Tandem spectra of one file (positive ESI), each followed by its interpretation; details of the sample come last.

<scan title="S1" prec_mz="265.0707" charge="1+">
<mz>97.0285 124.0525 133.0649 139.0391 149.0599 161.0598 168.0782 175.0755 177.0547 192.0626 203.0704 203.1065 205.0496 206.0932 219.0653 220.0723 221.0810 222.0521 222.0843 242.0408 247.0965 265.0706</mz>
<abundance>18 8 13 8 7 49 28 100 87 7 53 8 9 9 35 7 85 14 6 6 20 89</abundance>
<ion>"C5H5O2+" "" "C9H9O+" "C7H7O3+" "C9H9O2+" "C10H9O2+" "" "C11H11O2+ (C2H2O4 lost)" "C10H9O3+ (C3H4O3 lost)" "" "C12H11O3+ (CH2O3 lost)" "" "C11H9O4+ (C2H4O2 lost)" "" "C12H11O4+ (CH2O2 lost)" "" "C12H13O4+ (CO2 lost)" "C11H10O5+•" "" "" "" "C13H13O6+ precursor"</ion>
</scan>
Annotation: Likely formula C13H12O6 ([M+H]+, ion C13H13O6+). Retention 3.1 min.

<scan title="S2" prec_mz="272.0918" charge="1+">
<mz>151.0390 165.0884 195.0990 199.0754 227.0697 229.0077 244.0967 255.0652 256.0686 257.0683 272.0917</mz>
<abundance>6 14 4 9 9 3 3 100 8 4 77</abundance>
<ion>"C8H7O3+" "" "" "C13H11O2+ (C2H3NO2 lost)" "C14H11O3+ (CH3NO lost)" "" "" "C15H11O4+ (NH3 lost)" "" "" "C15H14NO4+ precursor"</ion>
</scan>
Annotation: Ion formula C15H14NO4+; adduct and structure open. Retention 3.2 min.

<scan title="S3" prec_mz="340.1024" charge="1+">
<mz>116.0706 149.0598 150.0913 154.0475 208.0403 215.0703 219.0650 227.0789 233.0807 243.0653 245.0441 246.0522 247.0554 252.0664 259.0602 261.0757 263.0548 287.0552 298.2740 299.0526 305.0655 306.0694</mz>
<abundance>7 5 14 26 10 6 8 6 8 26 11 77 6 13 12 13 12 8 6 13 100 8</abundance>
<ion>"" "C9H9O2+" "C9H12NO+" "" "" "C13H11O3+" "C12H11O4+" "" "C13H13O4+" "C14H11O4+ (CH7NO4 lost)" "C13H9O5+ (C2H9NO3 lost)" "C13H10O5+•" "" "" "C14H11O5+ (CH7NO3 lost)" "C14H13O5+ (CH5NO3 lost)" "C13H11O6+ (C2H7NO2 lost)" "C15H11O6+ (2 H2O + NH3 lost)" "" "" "C15H13O7+ (H2O + NH3 lost)" ""</ion>
</scan>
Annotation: Ion formula C15H18NO8+; adduct and structure open. Retention 3.1 min.

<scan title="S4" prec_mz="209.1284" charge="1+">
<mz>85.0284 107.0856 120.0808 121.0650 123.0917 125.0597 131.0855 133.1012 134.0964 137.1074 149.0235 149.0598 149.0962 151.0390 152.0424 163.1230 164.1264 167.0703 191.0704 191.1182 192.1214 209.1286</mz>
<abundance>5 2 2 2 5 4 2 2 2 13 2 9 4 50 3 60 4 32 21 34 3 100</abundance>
<ion>"C4H5O2+" "" "" "" "C7H11N2+ (C4H6O2 lost)" "C7H9O2+ (C4H8N2 lost)" "" "" "" "C8H13N2+ (C3H4O2 lost)" "" "C9H9O2+ (C2H8N2 lost)" "C10H13O+ (CH4N2O lost)" "" "" "C10H15N2+ (CH2O2 lost)" "" "" "" "C11H15N2O+ (H2O lost)" "" "C11H17N2O2+ precursor"</ion>
</scan>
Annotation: Ion formula C11H17N2O2+; adduct and structure open. Retention 3.2 min.

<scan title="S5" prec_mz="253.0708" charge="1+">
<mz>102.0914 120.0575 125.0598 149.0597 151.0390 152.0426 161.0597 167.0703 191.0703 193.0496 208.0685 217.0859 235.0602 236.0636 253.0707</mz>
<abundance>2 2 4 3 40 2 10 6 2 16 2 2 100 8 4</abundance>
<ion>"" "" "" "" "C8H7O3+" "" "C10H9O2+ (C2H4O4 lost)" "C9H11O3+ (C3H2O3 lost)" "" "C10H9O4+ (C2H4O2 lost)" "" "" "C12H11O5+ (H2O lost)" "" "C12H13O6+ precursor"</ion>
</scan>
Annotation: Likely formula C12H12O6 ([M+H]+, ion C12H13O6+). Retention 2.9 min.
Structure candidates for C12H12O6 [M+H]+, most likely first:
0.10 Cc1cc(O)cc2c1C(=O)CC(O)(CC(=O)O)O2 (in silico)
0.06 5-(2,4-dihydroxy-6-methylphenyl)-3,5-dioxopentanoic acid, Cc1cc(O)cc(O)c1C(=O)CC(=O)CC(=O)O
0.06 CC1(O)CC(=O)c2c(CC(=O)O)cc(O)cc2O1 (in silico)
0.78 not listed

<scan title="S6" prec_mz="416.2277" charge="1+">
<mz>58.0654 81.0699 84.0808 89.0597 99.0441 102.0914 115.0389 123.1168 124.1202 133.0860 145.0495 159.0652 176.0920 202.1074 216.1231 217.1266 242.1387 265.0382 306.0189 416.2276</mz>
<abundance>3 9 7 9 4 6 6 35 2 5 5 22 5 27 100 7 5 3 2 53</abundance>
<ion>"" "C6H9+" "C5H10N+" "C4H9O2+" "" "C5H12NO+" "C5H7O3+" "C9H15+" "" "C6H13O3+" "C6H9O4+" "C7H11O4+" "C7H14NO4+" "C9H16NO4+" "C10H18NO4+" "" "C12H20NO4+" "" "" "C20H34NO8+ precursor"</ion>
</scan>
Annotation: Likely formula C20H33NO8 ([M+H]+, ion C20H34NO8+). Retention 2.9 min.

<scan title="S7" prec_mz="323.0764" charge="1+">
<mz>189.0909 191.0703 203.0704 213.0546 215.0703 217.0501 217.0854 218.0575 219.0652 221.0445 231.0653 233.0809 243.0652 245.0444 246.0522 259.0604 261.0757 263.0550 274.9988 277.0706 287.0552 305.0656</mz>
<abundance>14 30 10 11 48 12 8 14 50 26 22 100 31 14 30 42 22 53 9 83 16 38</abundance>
<ion>"C12H13O2+" "C11H11O3+" "C12H11O3+" "C13H9O3+" "C13H11O3+" "C12H9O4+" "C13H13O3+" "C12H10O4+•" "C12H11O4+" "C11H9O5+" "C13H11O4+ (C2H4O4 lost)" "C13H13O4+ (C2H2O4 lost)" "C14H11O4+ (CH4O4 lost)" "C13H9O5+ (C2H6O3 lost)" "C13H10O5+•" "C14H11O5+ (CH2O2 + H2O lost)" "C14H13O5+ (CH2O3 lost)" "C13H11O6+ (C2H4O2 lost)" "" "C14H13O6+ (CH2O2 lost)" "C15H11O6+ (2 H2O lost)" "C15H13O7+ (H2O lost)"</ion>
</scan>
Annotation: Ion formula C15H15O8+; adduct and structure open. Retention 2.9 min.

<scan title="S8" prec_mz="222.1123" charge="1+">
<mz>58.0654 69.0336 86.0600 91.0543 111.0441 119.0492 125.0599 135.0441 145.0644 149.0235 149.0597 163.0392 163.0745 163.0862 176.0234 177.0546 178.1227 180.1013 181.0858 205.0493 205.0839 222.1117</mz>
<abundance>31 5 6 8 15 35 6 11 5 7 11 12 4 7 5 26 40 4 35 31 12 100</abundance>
<ion>"C3H8N+" "C4H5O+" "C4H8NO+" "C7H7+" "C6H7O2+" "C8H7O+" "C7H9O2+ (C5H7NO lost)" "C8H7O2+ (C4H9NO lost)" "C10H9O+ (C2H7NO2 lost)" "C8H5O3+ (C4H11N lost)" "C9H9O2+ (C3H7NO lost)" "C9H7O3+ (C3H9N lost)" "C10H11O2+ (C2H5NO lost)" "" "" "C10H9O3+ (C2H7N lost)" "C11H16NO+ (CO2 lost)" "C10H14NO2+ (C2H2O lost)" "C10H13O3+ (C2H3N lost)" "" "" "C12H16NO3+ precursor"</ion>
</scan>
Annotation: Ion formula C12H16NO3+; adduct and structure open. Retention 2.9 min.

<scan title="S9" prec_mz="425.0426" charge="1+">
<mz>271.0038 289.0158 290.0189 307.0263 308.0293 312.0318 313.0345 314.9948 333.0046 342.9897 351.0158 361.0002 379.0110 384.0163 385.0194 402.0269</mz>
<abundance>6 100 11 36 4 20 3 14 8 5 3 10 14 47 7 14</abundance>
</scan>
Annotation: Unknown. Retention 3.0 min.

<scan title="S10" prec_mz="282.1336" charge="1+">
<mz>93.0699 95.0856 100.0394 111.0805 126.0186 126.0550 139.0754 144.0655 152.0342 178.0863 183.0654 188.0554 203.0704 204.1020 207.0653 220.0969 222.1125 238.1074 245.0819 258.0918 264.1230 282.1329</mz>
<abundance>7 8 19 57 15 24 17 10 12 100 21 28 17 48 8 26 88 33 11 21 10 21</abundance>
<ion>"C7H9+" "C7H11+" "C4H6NO2+" "C7H11O+" "C5H4NO3+" "C6H8NO2+" "C8H11O2+" "C6H10NO3+" "C7H6NO3+" "C10H12NO2+" "C9H11O4+ (C5H9NO lost)" "C7H10NO5+ (C7H10 lost)" "C12H11O3+ (C2H9NO2 lost)" "C12H14NO2+ (C2H6O3 lost)" "C11H11O4+ (C3H9NO lost)" "C12H14NO3+ (C2H6O2 lost)" "C12H16NO3+ (C2H4O2 lost)" "C12H16NO4+ (C2H4O lost)" "" "" "C14H18NO4+ (H2O lost)" "C14H20NO5+ precursor"</ion>
</scan>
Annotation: Likely formula C14H19NO5 ([M+H]+, ion C14H20NO5+). Retention 3.2 min.

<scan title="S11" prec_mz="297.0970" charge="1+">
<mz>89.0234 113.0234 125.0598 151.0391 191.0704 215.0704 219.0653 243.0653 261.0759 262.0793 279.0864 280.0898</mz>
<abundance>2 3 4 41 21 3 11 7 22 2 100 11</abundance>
<ion>"" "" "" "C8H7O3+" "C11H11O3+" "" "C12H11O4+ (C2H6O3 lost)" "C14H11O4+ (3 H2O lost)" "C14H13O5+ (2 H2O lost)" "" "C14H15O6+ (H2O lost)" ""</ion>
</scan>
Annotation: Likely formula C14H16O7 ([M+H]+, ion C14H17O7+). Retention 2.8 min.
Structure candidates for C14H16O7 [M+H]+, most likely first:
0.10 Cc1cc(O)cc2c1C(=O)CC(O)(CC(O)CC(=O)O)O2 (in silico)
0.09 CC(=O)Oc1cc(O)c(C)cc1C(=O)CC(O)CC(=O)O
0.81 not listed

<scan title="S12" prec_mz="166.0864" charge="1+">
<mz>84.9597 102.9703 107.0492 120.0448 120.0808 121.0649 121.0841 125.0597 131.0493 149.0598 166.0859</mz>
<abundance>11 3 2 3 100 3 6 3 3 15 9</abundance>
<ion>"" "" "" "" "C8H10N+ (CH2O2 lost)" "" "" "" "" "C9H9O2+ (NH3 lost)" "C9H12NO2+ precursor"</ion>
</scan>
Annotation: Ion formula C9H12NO2+; adduct and structure open. Likely class: Carboxylic acids and derivatives. May be an in-source fragment. Retention 2.8 min.

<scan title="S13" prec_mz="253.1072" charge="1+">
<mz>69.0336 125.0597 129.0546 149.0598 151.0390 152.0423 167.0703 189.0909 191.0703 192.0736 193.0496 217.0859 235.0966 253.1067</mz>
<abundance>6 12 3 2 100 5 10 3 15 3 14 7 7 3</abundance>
<ion>"C4H5O+" "C7H9O2+" "" "" "C8H7O3+" "" "C9H11O3+ (C4H6O2 lost)" "" "C11H11O3+ (C2H6O2 lost)" "" "C10H9O4+ (C3H8O lost)" "C13H13O3+ (2 H2O lost)" "C13H15O4+ (H2O lost)" "C13H17O5+ precursor"</ion>
</scan>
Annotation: Likely formula C13H16O5 ([M+H]+, ion C13H17O5+). Likely class: Organooxygen compounds. Retention 3.2 min.

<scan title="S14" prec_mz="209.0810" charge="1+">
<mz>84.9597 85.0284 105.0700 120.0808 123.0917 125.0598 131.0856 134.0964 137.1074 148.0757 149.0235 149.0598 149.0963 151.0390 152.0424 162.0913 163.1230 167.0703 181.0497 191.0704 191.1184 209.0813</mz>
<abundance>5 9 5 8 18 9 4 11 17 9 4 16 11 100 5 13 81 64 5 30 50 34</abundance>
<ion>"" "C4H5O2+" "C8H9+" "" "" "C7H9O2+ (C4H4O2 lost)" "C10H11+ (CH2O4 lost)" "" "" "" "C8H5O3+ (C3H8O lost)" "C9H9O2+ (C2H4O2 lost)" "" "C8H7O3+ (C3H6O lost)" "" "" "" "C9H11O3+ (C2H2O lost)" "C9H9O4+ (C2H4 lost)" "C11H11O3+ (H2O lost)" "" "C11H13O4+ precursor"</ion>
</scan>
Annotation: Likely formula C11H12O4 ([M+H]+, ion C11H13O4+). Retention 3.2 min.

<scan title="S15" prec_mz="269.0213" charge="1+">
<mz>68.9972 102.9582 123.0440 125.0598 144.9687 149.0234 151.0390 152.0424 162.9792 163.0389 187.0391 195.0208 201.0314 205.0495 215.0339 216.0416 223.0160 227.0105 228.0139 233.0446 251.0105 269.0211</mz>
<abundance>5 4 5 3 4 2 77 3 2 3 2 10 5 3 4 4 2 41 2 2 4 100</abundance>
<ion>"C3HO2+" "C3ClO2+" "C7H7O2+" "" "C5H2ClO3+" "" "C8H7O3+" "" "" "" "" "C10H8ClO2+ (C2H2O3 lost)" "" "C11H9O4+ (CHClO lost)" "C12H7O4+ (H3ClO lost)" "" "" "C10H8ClO4+ (C2H2O lost)" "" "" "C12H8ClO4+ (H2O lost)" "C12H10ClO5+ precursor"</ion>
</scan>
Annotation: Likely formula C12H9ClO5 ([M+H]+, ion C12H10ClO5+). Retention 3.1 min.

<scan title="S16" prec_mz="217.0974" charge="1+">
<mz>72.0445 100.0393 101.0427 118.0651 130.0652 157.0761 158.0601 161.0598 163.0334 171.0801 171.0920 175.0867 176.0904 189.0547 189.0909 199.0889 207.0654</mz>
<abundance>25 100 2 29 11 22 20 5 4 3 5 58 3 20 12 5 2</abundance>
<ion>"C3H6NO+" "C4H6NO2+" "" "C8H8N+ (C4H5NO2 lost)" "C9H8N+ (C3H5NO2 lost)" "C10H9N2+ (C2H4O2 lost)" "C10H8NO+ (C2H5NO lost)" "C10H9O2+ (C2H4N2 lost)" "" "" "C11H11N2+ (CH2O2 lost)" "C10H11N2O+ (C2H2O lost)" "" "" "" "" ""</ion>
</scan>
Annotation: Ion formula C12H13N2O2+; adduct and structure open. Likely class: Indoles and derivatives. Retention 3.0 min.

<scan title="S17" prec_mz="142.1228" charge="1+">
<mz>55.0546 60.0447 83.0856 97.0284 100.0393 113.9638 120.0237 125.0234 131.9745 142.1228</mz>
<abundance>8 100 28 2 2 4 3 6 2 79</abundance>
<ion>"C4H7+ (C4H9NO lost)" "C2H6NO+ (C6H10 lost)" "C6H11+ (C2H5NO lost)" "" "" "" "" "" "" "C8H16NO+ precursor"</ion>
</scan>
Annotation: Likely formula C8H15NO ([M+H]+, ion C8H16NO+). Retention 2.8 min.
Structure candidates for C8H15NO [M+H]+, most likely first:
0.47 N-Cyclohexylacetamide, CC(=O)NC1CCCCC1
0.53 not listed

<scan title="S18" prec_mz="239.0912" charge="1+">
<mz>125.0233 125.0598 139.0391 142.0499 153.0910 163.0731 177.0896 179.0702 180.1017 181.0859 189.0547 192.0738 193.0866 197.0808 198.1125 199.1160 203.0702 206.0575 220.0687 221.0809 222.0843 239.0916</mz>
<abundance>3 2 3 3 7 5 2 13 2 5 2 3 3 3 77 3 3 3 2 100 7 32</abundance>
<ion>"" "" "" "" "C9H13O2+ (C3H2O3 lost)" "" "" "C10H11O3+ (C2H4O2 lost)" "" "C10H13O3+ (C2H2O2 lost)" "" "" "" "" "" "" "" "" "" "C12H13O4+ (H2O lost)" "" "C12H15O5+ precursor"</ion>
</scan>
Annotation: Likely formula C12H14O5 ([M+H]+, ion C12H15O5+). Retention 3.1 min.

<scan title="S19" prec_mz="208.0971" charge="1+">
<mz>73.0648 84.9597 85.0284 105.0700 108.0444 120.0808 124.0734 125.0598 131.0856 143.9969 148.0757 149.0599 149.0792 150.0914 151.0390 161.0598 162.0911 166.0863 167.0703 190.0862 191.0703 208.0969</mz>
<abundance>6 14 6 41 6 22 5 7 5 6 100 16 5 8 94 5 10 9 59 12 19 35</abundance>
<ion>"C4H9O+" "" "C4H5O2+" "C8H9+" "C6H6NO+" "C8H10N+ (C3H4O3 lost)" "" "C7H9O2+ (C4H5NO lost)" "C10H11+ (CH3NO3 lost)" "" "C9H10NO+ (C2H4O2 lost)" "C9H9O2+ (C2H5NO lost)" "" "C9H12NO+ (C2H2O2 lost)" "C8H7O3+ (C3H7N lost)" "C10H9O2+ (CH5NO lost)" "C10H12NO+ (CH2O2 lost)" "C9H12NO2+ (C2H2O lost)" "C9H11O3+ (C2H3N lost)" "C11H12NO2+ (H2O lost)" "C11H11O3+ (NH3 lost)" "C11H14NO3+ precursor"</ion>
</scan>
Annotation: Ion formula C11H14NO3+; adduct and structure open. Retention 3.1 min.

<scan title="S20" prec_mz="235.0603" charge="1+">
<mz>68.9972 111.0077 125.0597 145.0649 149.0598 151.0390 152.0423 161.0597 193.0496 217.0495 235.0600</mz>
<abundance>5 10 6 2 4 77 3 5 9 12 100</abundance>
<ion>"C3HO2+" "C5H3O3+" "" "" "C9H9O2+ (C3H2O3 lost)" "C8H7O3+ (C4H4O2 lost)" "" "C10H9O2+ (C2H2O3 lost)" "C10H9O4+ (C2H2O lost)" "C12H9O4+ (H2O lost)" "C12H11O5+ precursor"</ion>
</scan>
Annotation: Likely formula C12H10O5 ([M+H]+, ion C12H11O5+). Retention 2.9 min.
Structure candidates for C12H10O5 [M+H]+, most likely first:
0.21 6-(2,4-dihydroxy-6-methylphenyl)-4-hydroxypyran-2-one, Cc1cc(O)cc(O)c1-c1cc(O)cc(=O)o1
0.79 not listed

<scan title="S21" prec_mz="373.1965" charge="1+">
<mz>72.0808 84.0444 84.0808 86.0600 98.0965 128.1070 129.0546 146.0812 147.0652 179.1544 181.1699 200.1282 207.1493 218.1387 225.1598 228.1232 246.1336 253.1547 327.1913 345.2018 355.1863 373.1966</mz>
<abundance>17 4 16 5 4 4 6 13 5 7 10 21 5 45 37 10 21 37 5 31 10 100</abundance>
<ion>"C4H10N+" "C4H6NO+" "C5H10N+" "C4H8NO+" "C6H12N+" "C7H14NO+" "C6H9O3+" "C6H12NO3+" "C6H11O4+" "C11H19N2+" "C11H21N2+" "C10H18NO3+" "C12H19N2O+" "C10H20NO4+" "C12H21N2O2+" "C11H18NO4+" "C11H20NO5+" "C13H21N2O3+" "C16H27N2O5+ (CH2O2 lost)" "C16H29N2O6+ (CO lost)" "C17H27N2O6+ (H2O lost)" "C17H29N2O7+ precursor"</ion>
</scan>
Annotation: Likely formula C17H28N2O7 ([M+H]+, ion C17H29N2O7+). Retention 3.1 min.

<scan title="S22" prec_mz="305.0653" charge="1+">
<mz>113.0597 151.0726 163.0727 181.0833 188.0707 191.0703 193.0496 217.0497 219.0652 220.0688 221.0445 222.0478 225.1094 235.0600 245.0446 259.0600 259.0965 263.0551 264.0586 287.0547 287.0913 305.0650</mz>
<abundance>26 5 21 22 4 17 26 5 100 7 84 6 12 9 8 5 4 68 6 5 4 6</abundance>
<ion>"" "" "" "" "" "C11H11O3+" "C10H9O4+" "C12H9O4+ (C3H4O3 lost)" "C12H11O4+ (C3H2O3 lost)" "" "C11H9O5+ (C4H4O2 lost)" "" "" "C12H11O5+ (C3H2O2 lost)" "C13H9O5+ (C2H4O2 lost)" "C14H11O5+ (CH2O2 lost)" "" "C13H11O6+ (C2H2O lost)" "" "C15H11O6+ (H2O lost)" "" "C15H13O7+ precursor"</ion>
</scan>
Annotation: Ion formula C15H13O7+; adduct and structure open. Retention 2.9 min.

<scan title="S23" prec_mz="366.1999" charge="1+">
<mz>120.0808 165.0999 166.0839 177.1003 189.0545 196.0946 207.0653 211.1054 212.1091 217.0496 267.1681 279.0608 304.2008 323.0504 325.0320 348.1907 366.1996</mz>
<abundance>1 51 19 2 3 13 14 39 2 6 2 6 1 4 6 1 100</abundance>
<ion>"" "C7H14N2NaO+" "C7H13NNaO2+" "C8H14N2NaO+" "C11H9O3+" "C8H15NNaO3+" "" "C8H16N2NaO3+" "" "" "" "" "" "" "" "" "C16H29N3NaO5+ precursor"</ion>
</scan>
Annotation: Likely formula C16H29N3O5 ([M+Na]+, ion C16H29N3NaO5+). Likely class: Carboxylic acids and derivatives. Retention 2.9 min.
Structure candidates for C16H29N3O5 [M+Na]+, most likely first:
0.11 CC(=O)NCCCCC(NC(=O)C(CC(C)C)NC(C)=O)C(=O)O (in silico)
0.05 CCC(C)C(NC(C)=O)C(=O)NC(CCCCNC(C)=O)C(=O)O (in silico)
0.84 not listed

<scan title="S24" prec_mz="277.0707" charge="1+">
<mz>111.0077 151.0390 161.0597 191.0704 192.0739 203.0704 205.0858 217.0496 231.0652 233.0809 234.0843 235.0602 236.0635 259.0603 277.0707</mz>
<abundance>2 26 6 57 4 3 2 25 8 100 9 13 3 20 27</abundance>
<ion>"" "C8H7O3+" "C10H9O2+" "C11H11O3+ (C3H2O3 lost)" "" "" "" "C12H9O4+ (C2H4O2 lost)" "C13H11O4+ (CH2O2 lost)" "C13H13O4+ (CO2 lost)" "" "C12H11O5+ (C2H2O lost)" "" "C14H11O5+ (H2O lost)" "C14H13O6+ precursor"</ion>
</scan>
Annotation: Likely formula C14H12O6 ([M+H]+, ion C14H13O6+). Retention 3.2 min.
Structure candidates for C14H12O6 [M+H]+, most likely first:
0.18 Cc1cc2cc(O)cc(O)c2c(O)c1C(=O)CC(=O)O
0.15 4-(7-hydroxy-5-methyl-4-oxochromen-2-yl)-3-oxobutanoic acid, Cc1cc(O)cc2oc(CC(=O)CC(=O)O)cc(=O)c12 (in silico)
0.67 not listed

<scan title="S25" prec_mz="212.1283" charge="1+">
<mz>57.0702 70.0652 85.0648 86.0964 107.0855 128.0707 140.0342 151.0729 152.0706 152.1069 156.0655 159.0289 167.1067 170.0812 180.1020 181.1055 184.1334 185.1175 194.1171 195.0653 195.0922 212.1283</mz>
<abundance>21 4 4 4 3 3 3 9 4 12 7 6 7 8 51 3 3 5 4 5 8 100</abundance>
<ion>"C4H9+" "C4H8N+" "C5H9O+" "C5H12N+" "C8H11+" "C6H10NO2+ (C5H8O lost)" "C6H6NO3+ (C5H12 lost)" "" "C8H10NO2+ (C3H8O lost)" "C9H14NO+ (C2H4O2 lost)" "C7H10NO3+ (C4H8 lost)" "" "C10H15O2+ (CH3NO lost)" "C8H12NO3+ (C3H6 lost)" "C10H14NO2+ (CH4O lost)" "" "C10H18NO2+ (CO lost)" "C10H17O3+ (HCN lost)" "C11H16NO2+ (H2O lost)" "" "" "C11H18NO3+ precursor"</ion>
</scan>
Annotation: Likely formula C11H17NO3 ([M+H]+, ion C11H18NO3+). Retention 2.9 min.

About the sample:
Organism or sample type: Alternaria
MS platform: Q Exactive
Study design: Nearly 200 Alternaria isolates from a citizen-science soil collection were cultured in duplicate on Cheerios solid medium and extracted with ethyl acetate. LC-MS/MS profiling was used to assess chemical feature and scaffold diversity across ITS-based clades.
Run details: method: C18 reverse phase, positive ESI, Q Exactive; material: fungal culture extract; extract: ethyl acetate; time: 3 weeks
Study: Chemical and Genetic Fungal Diversity
